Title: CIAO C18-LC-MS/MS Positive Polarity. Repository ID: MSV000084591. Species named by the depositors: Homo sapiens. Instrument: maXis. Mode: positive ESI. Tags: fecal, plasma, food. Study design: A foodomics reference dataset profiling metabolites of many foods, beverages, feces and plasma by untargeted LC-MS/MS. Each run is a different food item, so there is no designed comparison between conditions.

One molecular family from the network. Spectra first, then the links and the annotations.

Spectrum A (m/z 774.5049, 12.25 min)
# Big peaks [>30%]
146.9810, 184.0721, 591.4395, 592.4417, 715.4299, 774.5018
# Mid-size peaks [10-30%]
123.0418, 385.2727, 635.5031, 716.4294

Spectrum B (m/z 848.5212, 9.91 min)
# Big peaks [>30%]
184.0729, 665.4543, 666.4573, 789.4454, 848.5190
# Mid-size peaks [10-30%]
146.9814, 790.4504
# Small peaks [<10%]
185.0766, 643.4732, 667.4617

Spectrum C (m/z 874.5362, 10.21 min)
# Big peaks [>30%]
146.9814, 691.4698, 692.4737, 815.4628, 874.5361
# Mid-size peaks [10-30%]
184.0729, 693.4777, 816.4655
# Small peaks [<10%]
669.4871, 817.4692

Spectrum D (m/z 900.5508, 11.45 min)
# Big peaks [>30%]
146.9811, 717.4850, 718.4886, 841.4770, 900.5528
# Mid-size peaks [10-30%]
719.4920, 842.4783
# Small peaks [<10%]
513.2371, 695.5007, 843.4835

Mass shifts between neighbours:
D = C +C2H2 (26.0146)
C = B +C2H2 (26.0150)
C = A +C8H4 (100.0312)

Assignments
D: [M+Na]+ of PC 44:12, C52H80NO8P.
C: [M+Na]+ of PC 42:11, C50H78NO8P.
B: Composition C48H76NNaO8P+; not identified further. Confidence 0.93.
A: C42H74NNaO8P+; most likely C42H74NO8P as [M+Na]+. No structure assigned. Confidence 0.92.
